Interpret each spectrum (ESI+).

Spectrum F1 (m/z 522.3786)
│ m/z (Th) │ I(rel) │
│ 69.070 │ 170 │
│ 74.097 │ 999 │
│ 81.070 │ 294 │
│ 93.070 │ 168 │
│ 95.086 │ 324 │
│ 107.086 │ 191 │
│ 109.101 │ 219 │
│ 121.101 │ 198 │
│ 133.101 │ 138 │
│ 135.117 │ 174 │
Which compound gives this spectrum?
The ion is C30H52NO6+. Retention 9.3 min.
Assigned peaks: 109.101 = C8H13+; 107.086 = C8H11+; 95.086 = C7H11+; 93.070 = C7H9+; 81.070 = C6H9+; 69.070 = C5H9+

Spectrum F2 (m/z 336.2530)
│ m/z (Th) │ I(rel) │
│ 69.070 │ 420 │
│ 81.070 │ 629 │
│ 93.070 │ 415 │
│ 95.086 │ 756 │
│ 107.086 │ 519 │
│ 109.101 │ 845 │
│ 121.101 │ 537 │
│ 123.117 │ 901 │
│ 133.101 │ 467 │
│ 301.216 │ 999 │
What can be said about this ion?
C20H34NO3+; most likely C20H30O3 as [M+NH4]+. No structure assigned. Retention 9.3 min.
Assigned peaks: 301.216 = C20H29O2+; 123.117 = C9H15+; 109.101 = C8H13+; 107.086 = C8H11+; 95.086 = C7H11+; 93.070 = C7H9+; 81.070 = C6H9+; 69.070 = C5H9+

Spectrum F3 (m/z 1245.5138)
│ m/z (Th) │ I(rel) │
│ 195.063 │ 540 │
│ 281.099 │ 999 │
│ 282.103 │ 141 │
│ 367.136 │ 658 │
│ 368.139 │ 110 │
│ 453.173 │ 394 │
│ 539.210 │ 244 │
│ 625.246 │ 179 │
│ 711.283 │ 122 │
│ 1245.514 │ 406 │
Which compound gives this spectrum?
C56H86NaO29+; most likely C56H86O29 as [M+Na]+. No structure assigned. Retention 9.3 min.
Chance of each structure for C56H86O29 [M+Na]+: CC(O)CC(=O)OC(C)CC(=O)OC(C)CC(=O)OC(C)CC(=O)OC(C)CC(=O)OC(C)CC(=O)OC(C)CC(=O)OC(C)CC(=O)OC(C)CC(=O)OC(C)CC(=O)OC(C)CC(=O)OC(C)CC(=O)OC(C)CC(=O)OC(C)CC(=O)O (in silico) 0.22; none of these 0.78
Assigned peaks: 1245.514 = C56H86NaO29+ precursor; 453.173 = C20H30NaO10+; 367.136 = C16H24NaO8+; 281.099 = C12H18NaO6+; 195.063 = C8H12NaO4+

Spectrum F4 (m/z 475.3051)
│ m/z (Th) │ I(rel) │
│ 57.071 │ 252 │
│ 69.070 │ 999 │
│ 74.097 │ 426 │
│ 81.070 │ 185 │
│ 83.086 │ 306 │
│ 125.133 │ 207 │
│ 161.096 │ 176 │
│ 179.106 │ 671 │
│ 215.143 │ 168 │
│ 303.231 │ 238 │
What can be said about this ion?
The ion is C28H43O6+. Retention 9.4 min.
Assigned peaks: 303.231 = C20H31O2+; 215.143 = C15H19O+; 179.106 = C11H15O2+; 161.096 = C11H13O+; 125.133 = C9H17+; 83.086 = C6H11+; 81.070 = C6H9+; 69.070 = C5H9+; 57.071 = C4H9+

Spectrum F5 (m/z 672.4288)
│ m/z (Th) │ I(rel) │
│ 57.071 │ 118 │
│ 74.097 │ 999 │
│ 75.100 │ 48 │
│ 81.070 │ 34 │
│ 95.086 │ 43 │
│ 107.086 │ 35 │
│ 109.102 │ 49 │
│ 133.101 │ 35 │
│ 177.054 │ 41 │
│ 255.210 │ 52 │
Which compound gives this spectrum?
No confident match or formula. Retention 9.4 min.

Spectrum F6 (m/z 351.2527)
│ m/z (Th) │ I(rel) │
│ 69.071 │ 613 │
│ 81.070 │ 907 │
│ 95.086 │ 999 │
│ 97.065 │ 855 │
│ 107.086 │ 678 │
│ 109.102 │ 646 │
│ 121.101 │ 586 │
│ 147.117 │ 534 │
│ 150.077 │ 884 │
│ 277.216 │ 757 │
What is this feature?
C21H35O4+; most likely C21H34O4 as [M+H]+. No structure assigned. Retention 9.4 min.
Assigned peaks: 277.216 = C18H29O2+; 109.102 = C8H13+; 107.086 = C8H11+; 97.065 = C6H9O+; 95.086 = C7H11+; 81.070 = C6H9+; 69.071 = C5H9+

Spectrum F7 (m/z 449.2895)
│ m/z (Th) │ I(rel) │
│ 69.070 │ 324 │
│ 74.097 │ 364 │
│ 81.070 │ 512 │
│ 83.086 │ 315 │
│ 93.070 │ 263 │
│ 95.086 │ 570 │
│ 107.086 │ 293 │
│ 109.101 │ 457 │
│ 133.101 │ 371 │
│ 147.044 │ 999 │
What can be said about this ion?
The ion is C26H41O6+. Retention 9.4 min.
Assigned peaks: 147.044 = C9H7O2+; 109.101 = C8H13+; 107.086 = C8H11+; 95.086 = C7H11+; 93.070 = C7H9+; 83.086 = C6H11+; 81.070 = C6H9+; 69.070 = C5H9+

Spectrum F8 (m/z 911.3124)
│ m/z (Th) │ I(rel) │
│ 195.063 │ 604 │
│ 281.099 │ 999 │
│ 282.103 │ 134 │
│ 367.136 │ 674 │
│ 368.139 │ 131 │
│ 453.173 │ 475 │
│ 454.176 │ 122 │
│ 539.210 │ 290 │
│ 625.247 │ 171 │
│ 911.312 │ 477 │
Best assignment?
Not annotated. Retention 9.4 min.

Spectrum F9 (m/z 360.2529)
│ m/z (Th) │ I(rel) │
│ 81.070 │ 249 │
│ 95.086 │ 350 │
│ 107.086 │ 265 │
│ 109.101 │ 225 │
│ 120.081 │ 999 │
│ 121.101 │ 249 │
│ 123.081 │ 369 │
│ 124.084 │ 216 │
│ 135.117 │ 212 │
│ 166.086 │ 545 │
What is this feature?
Lipid FA 13:1 amide of phenylalanine (C22H33NO3, [M+H]+); chains and positions are not fixed. Retention 9.4 min.
Assigned peaks: 166.086 = C9H12NO2+; 123.081 = C8H11O+; 120.081 = C8H10N+; 109.101 = C8H13+; 107.086 = C8H11+; 95.086 = C7H11+; 81.070 = C6H9+

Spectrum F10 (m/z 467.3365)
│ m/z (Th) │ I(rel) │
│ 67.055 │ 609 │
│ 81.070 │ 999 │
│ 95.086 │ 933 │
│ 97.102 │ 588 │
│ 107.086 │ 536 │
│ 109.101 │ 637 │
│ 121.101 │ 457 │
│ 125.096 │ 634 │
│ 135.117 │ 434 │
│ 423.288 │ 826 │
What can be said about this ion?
The ion is C27H47O6+. Class: Fatty Acyls. Retention 9.4 min.
Assigned peaks: 125.096 = C8H13O+; 109.101 = C8H13+; 107.086 = C8H11+; 97.102 = C7H13+; 95.086 = C7H11+; 81.070 = C6H9+; 67.055 = C5H7+

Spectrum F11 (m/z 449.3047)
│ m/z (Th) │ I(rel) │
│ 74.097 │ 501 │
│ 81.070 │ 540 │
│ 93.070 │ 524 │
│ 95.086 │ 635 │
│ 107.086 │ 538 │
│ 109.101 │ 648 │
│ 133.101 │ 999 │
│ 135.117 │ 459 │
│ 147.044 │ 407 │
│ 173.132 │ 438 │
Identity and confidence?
The ion is C30H41O3+. Retention 9.4 min.
Assigned peaks: 147.044 = C9H7O2+; 109.101 = C8H13+; 107.086 = C8H11+; 95.086 = C7H11+; 93.070 = C7H9+; 81.070 = C6H9+

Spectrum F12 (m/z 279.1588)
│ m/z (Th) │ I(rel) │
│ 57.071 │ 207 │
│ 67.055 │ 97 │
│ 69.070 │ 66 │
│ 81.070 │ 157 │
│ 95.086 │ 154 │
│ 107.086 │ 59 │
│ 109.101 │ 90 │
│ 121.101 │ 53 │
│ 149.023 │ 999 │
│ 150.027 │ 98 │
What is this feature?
Tentative: Dibutyl phthalate (C16H22O4, [M+H]+), CCCCOC(=O)c1ccccc1C(=O)OCCCC, or a close isomer. Belongs to Benzenoids / Benzene and substituted derivatives. Retention 9.5 min.
Assigned peaks: 149.023 = C8H5O3+; 109.101 = C8H13+; 95.086 = C7H11+; 81.070 = C6H9+; 69.070 = C5H9+; 67.055 = C5H7+

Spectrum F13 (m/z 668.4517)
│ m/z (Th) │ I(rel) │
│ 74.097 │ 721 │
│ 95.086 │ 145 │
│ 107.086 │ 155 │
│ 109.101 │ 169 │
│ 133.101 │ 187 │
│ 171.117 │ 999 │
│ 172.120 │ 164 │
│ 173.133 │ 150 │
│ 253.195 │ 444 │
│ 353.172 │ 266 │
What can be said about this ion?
The ion is C40H62NO7+. Retention 9.5 min.
Assigned peaks: 253.195 = C19H25+; 109.101 = C8H13+; 107.086 = C8H11+; 95.086 = C7H11+

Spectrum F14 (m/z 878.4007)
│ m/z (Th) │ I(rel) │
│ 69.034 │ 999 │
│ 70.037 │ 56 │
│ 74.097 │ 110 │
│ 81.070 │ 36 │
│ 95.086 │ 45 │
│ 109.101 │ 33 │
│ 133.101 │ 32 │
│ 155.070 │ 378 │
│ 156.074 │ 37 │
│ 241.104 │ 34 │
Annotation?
Not annotated. Retention 9.5 min.

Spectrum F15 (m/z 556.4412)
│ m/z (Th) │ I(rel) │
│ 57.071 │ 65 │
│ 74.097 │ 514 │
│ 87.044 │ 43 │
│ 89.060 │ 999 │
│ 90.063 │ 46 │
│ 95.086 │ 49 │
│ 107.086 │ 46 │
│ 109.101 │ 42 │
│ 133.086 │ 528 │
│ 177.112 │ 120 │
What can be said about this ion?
The ion is C28H62NO9+. Class: Organooxygen compounds. Retention 9.5 min.
Assigned peaks: 177.112 = C8H17O4+; 109.101 = C8H13+; 107.086 = C8H11+; 95.086 = C7H11+; 89.060 = C4H9O2+; 87.044 = C4H7O2+; 57.071 = C4H9+

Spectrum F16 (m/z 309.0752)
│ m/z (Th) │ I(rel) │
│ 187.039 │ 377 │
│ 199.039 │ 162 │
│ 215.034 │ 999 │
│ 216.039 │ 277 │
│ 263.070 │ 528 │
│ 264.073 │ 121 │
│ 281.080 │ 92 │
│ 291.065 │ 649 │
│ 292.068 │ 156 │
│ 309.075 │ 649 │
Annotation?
The ion is C18H13O5+. Retention 9.5 min.
Assigned peaks: 309.075 = C18H13O5+ precursor; 291.065 = C18H11O4+; 281.080 = C17H13O4+; 263.070 = C17H11O3+; 215.034 = C12H7O4+; 199.039 = C12H7O3+; 187.039 = C11H7O3+

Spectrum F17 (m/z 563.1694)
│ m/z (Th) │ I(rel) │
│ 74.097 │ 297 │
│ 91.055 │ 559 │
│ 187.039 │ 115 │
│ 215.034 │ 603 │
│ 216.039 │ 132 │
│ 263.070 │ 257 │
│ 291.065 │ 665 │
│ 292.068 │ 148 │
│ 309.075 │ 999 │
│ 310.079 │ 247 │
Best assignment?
C34H27O8+; most likely C34H26O8 as [M+H]+. No structure assigned. Retention 9.5 min.
Chance of each structure for C34H26O8 [M+H]+: Vialinin A, O=C(Cc1ccccc1)Oc1c(OC(=O)Cc2ccccc2)c(-c2ccc(O)cc2)c(O)c(O)c1-c1ccc(O)cc1 0.30; Ganbajunin E, O=C(Cc1ccccc1)Oc1c(O)c(-c2ccc(O)cc2)c(OC(=O)Cc2ccccc2)c(O)c1-c1ccc(O)cc1 0.13; none of these 0.57
Assigned peaks: 309.075 = C18H13O5+; 291.065 = C18H11O4+; 263.070 = C17H11O3+; 215.034 = C12H7O4+; 187.039 = C11H7O3+; 91.055 = C7H7+

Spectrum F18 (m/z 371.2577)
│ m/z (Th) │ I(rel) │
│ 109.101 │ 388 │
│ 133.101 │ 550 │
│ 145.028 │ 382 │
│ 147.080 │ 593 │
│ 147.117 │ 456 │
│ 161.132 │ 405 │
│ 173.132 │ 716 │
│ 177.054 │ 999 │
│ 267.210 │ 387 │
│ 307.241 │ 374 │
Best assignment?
The ion is C24H35O3+. Retention 9.6 min.
Chance of each structure for C24H34O3 [M+H]+: 3beta-Hydroxychola-5,16,22-trien-24-oic Acid, CC(C=CC(=O)O)C1=CCC2C3CC=C4CC(O)CCC4(C)C3CCC12C 0.06; CC=C(C)C(=O)OC1CCC2(C)C(=CCC3C4CCC(=O)C4(C)CCC32)C1 0.06; none of these 0.88
Assigned peaks: 307.241 = C23H31+; 267.210 = C20H27+; 177.054 = C10H9O3+; 161.132 = C12H17+; 147.080 = C10H11O+; 145.028 = C9H5O2+; 109.101 = C8H13+

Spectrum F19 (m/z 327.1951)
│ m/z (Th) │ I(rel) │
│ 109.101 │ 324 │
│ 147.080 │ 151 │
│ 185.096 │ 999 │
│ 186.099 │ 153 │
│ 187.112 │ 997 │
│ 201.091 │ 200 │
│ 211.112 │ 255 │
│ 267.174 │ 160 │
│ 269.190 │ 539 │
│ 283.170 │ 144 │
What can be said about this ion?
The ion is C21H27O3+. Retention 9.6 min.
Assigned peaks: 283.170 = C19H23O2+; 269.190 = C19H25O+; 267.174 = C19H23O+; 211.112 = C15H15O+; 201.091 = C13H13O2+; 187.112 = C13H15O+; 185.096 = C13H13O+; 147.080 = C10H11O+; 109.101 = C8H13+

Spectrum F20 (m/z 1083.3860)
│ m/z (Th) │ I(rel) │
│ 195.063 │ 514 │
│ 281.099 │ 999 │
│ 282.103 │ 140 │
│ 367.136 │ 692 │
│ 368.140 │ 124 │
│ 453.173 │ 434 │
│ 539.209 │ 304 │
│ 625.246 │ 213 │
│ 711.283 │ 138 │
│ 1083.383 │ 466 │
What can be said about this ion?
No annotation. Retention 9.6 min.

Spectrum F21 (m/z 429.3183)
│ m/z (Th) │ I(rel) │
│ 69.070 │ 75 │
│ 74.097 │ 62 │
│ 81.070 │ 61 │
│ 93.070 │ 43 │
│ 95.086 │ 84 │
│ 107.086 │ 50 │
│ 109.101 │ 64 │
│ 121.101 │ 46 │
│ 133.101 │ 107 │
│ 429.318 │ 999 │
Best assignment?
C22H46NaO6+; most likely C22H46O6 as [M+Na]+. No structure assigned. This ion alone may not settle the call. Retention 9.6 min.
Assigned peaks: 429.318 = C22H46NaO6+ precursor; 109.101 = C8H13+; 107.086 = C8H11+; 95.086 = C7H11+; 93.070 = C7H9+; 81.070 = C6H9+; 69.070 = C5H9+

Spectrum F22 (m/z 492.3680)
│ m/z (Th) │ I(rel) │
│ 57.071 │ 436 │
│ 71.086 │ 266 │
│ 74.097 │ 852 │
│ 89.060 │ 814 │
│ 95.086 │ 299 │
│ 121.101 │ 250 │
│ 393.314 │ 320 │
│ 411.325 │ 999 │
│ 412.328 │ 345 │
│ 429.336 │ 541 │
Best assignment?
The ion is C29H50NO5+. Retention 9.6 min.
Assigned peaks: 429.336 = C28H45O3+; 411.325 = C28H43O2+; 393.314 = C28H41O+; 95.086 = C7H11+; 71.086 = C5H11+; 57.071 = C4H9+

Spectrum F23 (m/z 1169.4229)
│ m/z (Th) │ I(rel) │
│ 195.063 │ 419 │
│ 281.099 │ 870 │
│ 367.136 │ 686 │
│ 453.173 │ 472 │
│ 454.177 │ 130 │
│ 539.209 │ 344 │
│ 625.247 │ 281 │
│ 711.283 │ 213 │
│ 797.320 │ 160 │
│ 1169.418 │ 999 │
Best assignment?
No confident match or formula. Retention 9.7 min.

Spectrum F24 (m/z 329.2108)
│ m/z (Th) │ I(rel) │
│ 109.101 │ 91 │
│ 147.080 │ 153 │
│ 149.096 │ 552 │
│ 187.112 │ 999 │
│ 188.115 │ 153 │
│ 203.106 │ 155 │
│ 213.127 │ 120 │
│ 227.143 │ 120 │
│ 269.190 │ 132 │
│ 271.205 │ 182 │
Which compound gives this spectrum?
The ion is C21H29O3+. Class: Prenol lipids. Retention 9.7 min.
Assigned peaks: 271.205 = C19H27O+; 269.190 = C19H25O+; 227.143 = C16H19O+; 213.127 = C15H17O+; 203.106 = C13H15O2+; 187.112 = C13H15O+; 147.080 = C10H11O+; 109.101 = C8H13+

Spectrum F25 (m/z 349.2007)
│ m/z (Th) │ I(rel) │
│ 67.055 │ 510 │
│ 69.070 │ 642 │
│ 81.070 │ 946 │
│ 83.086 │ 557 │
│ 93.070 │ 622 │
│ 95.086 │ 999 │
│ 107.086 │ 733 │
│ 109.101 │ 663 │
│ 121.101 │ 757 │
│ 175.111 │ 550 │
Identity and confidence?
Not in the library, but it fragments like 7-ethenyl-1,4a,7-trimethyl-6-oxo-2,3,4,8,8a,9,10,10a-octahydrophenanthrene-1-carboxylic acid (C=CC1(C)CC2CCC3C(C)(C(=O)O)CCCC3(C)C2=CC1=O) offset by +31.9898 = +O2. That gives C20H28O5 ([M+H]+). The scaffold is a hypothesis. Retention 9.7 min.
Assigned peaks: 175.111 = C12H15O+; 109.101 = C8H13+; 107.086 = C8H11+; 95.086 = C7H11+; 93.070 = C7H9+; 81.070 = C6H9+; 69.070 = C5H9+; 67.055 = C5H7+

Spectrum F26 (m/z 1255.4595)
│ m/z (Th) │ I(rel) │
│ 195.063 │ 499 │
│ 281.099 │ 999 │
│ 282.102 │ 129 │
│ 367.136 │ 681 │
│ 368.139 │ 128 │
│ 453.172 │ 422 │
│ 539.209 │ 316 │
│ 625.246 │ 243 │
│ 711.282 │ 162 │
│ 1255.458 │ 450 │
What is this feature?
No confident match or formula. Retention 9.7 min.

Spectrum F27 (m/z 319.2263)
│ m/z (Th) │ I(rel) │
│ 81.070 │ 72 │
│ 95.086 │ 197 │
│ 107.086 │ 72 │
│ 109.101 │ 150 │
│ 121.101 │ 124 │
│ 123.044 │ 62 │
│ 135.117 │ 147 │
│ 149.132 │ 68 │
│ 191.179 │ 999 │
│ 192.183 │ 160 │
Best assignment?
The ion is C20H31O3+. Retention 9.8 min.
Assigned peaks: 191.179 = C14H23+; 149.132 = C11H17+; 123.044 = C7H7O2+; 109.101 = C8H13+; 107.086 = C8H11+; 95.086 = C7H11+; 81.070 = C6H9+

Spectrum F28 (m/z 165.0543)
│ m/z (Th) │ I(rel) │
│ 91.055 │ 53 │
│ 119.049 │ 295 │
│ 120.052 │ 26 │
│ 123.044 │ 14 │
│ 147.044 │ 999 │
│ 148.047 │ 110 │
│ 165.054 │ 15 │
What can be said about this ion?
[M+H]+ of p-coumaric acid (C9H8O3); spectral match. O=C(O)C=Cc1ccc(O)cc1 Ambiguous: 3-hydroxycinnamic acid (O=C(O)C=Cc1cccc(O)c1) fits too. Retention 9.8 min.
Assigned peaks: 165.054 = C9H9O3+ precursor; 147.044 = C9H7O2+; 123.044 = C7H7O2+; 119.049 = C8H7O+; 91.055 = C7H7+

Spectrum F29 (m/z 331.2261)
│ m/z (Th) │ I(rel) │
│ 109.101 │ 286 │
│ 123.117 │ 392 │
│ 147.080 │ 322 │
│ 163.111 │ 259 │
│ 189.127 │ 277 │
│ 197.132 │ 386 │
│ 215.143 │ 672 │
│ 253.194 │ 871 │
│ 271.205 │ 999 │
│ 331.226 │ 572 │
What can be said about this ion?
C21H31O3+; most likely C21H30O3 as [M+H]+. No structure assigned. Class: Prenol lipids. Retention 9.8 min.
Chance of each structure for C21H30O3 [M+H]+: COC(=O)C1(C)CCCC2(C)C3CC4C(=O)CC3(C=C4C)CCC12 0.06; C=CC1(C)CCC2=C(CCC3C(C)(C(=O)OC)CCCC23C)C1=O 0.04; none of these 0.90
Assigned peaks: 331.226 = C21H31O3+ precursor; 271.205 = C19H27O+; 253.194 = C19H25+; 215.143 = C15H19O+; 197.132 = C15H17+; 189.127 = C13H17O+; 163.111 = C11H15O+; 147.080 = C10H11O+; 123.117 = C9H15+; 109.101 = C8H13+

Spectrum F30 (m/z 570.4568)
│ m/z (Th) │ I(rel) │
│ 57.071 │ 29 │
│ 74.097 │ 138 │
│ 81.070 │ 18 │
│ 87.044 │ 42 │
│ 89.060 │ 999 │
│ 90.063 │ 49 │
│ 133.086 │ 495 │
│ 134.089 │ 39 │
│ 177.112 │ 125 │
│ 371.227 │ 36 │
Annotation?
C29H64NO9+; most likely C29H60O9 as [M+NH4]+. No structure assigned. Class: Organooxygen compounds. Retention 9.8 min.
Chance of each structure for C29H60O9 [M+NH4]+: CCCCCCCCCCCC(C)OCCOCCOCCOCCOCCOCCOCCOCCO 0.26; CCCCCCCCCCCCCOCCOCCOCCOCCOCCOCCOCCOCCO 0.14; CCCCCCCCCCC(CC)OCCOCCOCCOCCOCCOCCOCCOCCO (in silico) 0.04; CCCCCCC(CCCCCC)OCCOCCOCCOCCOCCOCCOCCOCCO (in silico) 0.03; none of these 0.53
Assigned peaks: 177.112 = C8H17O4+; 89.060 = C4H9O2+; 87.044 = C4H7O2+

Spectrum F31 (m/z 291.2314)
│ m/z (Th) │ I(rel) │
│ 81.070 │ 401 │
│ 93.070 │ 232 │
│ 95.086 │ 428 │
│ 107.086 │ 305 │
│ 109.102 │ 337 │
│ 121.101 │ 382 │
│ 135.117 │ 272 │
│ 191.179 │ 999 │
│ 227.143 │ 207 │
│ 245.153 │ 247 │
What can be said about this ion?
The ion is C19H31O2+. Retention 9.8 min.
Chance of each structure for C19H30O2 [M+H]+: C=C1CCC2C(C)(C)CCCC2(C)C1CC(=O)C=COC 0.10; none of these 0.90
Assigned peaks: 191.179 = C14H23+; 109.102 = C8H13+; 107.086 = C8H11+; 95.086 = C7H11+; 93.070 = C7H9+; 81.070 = C6H9+

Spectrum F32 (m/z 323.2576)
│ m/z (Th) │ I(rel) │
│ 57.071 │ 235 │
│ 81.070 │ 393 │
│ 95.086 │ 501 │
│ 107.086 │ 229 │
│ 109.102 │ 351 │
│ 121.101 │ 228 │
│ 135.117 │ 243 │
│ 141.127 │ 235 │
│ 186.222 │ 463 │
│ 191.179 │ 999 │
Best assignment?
C20H35O3+; most likely C20H34O3 as [M+H]+. No structure assigned. Retention 9.8 min.
Assigned peaks: 191.179 = C14H23+; 141.127 = C9H17O+; 109.102 = C8H13+; 107.086 = C8H11+; 95.086 = C7H11+; 81.070 = C6H9+; 57.071 = C4H9+

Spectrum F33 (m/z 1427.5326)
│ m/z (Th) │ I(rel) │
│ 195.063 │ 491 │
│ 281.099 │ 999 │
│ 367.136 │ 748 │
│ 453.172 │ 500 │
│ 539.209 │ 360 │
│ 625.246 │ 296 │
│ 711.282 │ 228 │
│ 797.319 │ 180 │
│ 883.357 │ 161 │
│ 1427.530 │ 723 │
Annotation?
No annotation. Retention 9.9 min.

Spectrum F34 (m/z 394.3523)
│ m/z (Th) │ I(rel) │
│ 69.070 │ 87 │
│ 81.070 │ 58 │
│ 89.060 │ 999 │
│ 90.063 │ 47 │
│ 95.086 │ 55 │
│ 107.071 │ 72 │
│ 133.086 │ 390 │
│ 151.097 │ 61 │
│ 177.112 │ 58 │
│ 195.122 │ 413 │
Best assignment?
C21H48NO5+; most likely C21H44O5 as [M+NH4]+. No structure assigned. Class: Organooxygen compounds. Retention 9.9 min.
Chance of each structure for C21H44O5 [M+NH4]+: 2-[2-[2-(2-tridecoxyethoxy)ethoxy]ethoxy]ethanol, CCCCCCCCCCCCCOCCOCCOCCOCCO 0.13; 2-[2-[2-(2-tridecan-7-yloxyethoxy)ethoxy]ethoxy]ethanol, CCCCCCC(CCCCCC)OCCOCCOCCOCCO 0.06; CCCCCCCCCCCC(C)OCCOCCOCCOCCO (in silico) 0.04; none of these 0.77
Assigned peaks: 195.122 = C8H19O5+; 151.097 = C6H15O4+; 107.071 = C4H11O3+; 95.086 = C7H11+; 81.070 = C6H9+; 69.070 = C5H9+

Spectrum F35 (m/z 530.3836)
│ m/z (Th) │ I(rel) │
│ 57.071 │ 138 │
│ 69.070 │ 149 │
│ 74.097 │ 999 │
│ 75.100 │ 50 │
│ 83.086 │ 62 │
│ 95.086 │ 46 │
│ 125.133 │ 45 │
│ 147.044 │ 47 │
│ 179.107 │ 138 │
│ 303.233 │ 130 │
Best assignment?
The ion is C32H52NO5+. Retention 9.9 min.
Assigned peaks: 179.107 = C11H15O2+; 147.044 = C9H7O2+; 125.133 = C9H17+; 95.086 = C7H11+; 83.086 = C6H11+; 69.070 = C5H9+; 57.071 = C4H9+

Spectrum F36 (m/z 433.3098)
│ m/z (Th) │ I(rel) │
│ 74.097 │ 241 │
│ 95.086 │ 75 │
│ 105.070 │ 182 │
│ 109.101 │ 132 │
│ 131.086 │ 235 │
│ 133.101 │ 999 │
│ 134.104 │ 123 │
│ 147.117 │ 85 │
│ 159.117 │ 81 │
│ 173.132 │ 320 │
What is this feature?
The ion is C30H41O2+. Retention 10.0 min.
Assigned peaks: 109.101 = C8H13+; 105.070 = C8H9+; 95.086 = C7H11+

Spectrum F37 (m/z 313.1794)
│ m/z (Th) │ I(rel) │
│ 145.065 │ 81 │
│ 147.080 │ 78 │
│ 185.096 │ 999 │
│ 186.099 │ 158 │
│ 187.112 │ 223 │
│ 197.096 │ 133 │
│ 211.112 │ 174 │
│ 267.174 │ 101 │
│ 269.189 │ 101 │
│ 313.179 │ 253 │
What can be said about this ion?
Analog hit: 1,4a-dimethyl-9-oxo-7-propan-2-yl-3,4,10,10a-tetrahydro-2H-phenanthrene-1-carboxylic acid | CC(C)c1ccc2c(c1)C(=O)CC1C(C)(C(=O)O)CCCC21C | [M+H]+ | delta -2.0157 | -H2. Formula C20H24O3, [M+H]+. Treat the relationship as a lead only. Retention 10.0 min.
Assigned peaks: 313.179 = C20H25O3+ precursor; 269.189 = C19H25O+; 267.174 = C19H23O+; 211.112 = C15H15O+; 197.096 = C14H13O+; 187.112 = C13H15O+; 185.096 = C13H13O+; 147.080 = C10H11O+; 145.065 = C10H9O+

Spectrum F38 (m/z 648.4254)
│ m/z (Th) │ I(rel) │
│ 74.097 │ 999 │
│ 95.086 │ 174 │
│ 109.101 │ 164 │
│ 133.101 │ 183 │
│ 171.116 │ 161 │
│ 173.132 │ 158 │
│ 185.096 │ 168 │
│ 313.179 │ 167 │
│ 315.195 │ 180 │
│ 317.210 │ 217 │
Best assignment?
The ion is C40H58NO6+. Class: Prenol lipids. Retention 10.0 min.
Assigned peaks: 317.210 = C20H29O3+; 315.195 = C20H27O3+; 313.179 = C20H25O3+; 185.096 = C13H13O+; 109.101 = C8H13+; 95.086 = C7H11+

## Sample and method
Source given for the study: environmental samples
MS platform: Q Exactive HF
Preparation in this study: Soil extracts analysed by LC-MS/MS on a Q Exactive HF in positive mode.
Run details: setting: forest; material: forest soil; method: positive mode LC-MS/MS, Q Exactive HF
Title: Tuebingen Forest Soil Meta-Metabolome
Tags: Soil, Meta-Metabolome
Accession: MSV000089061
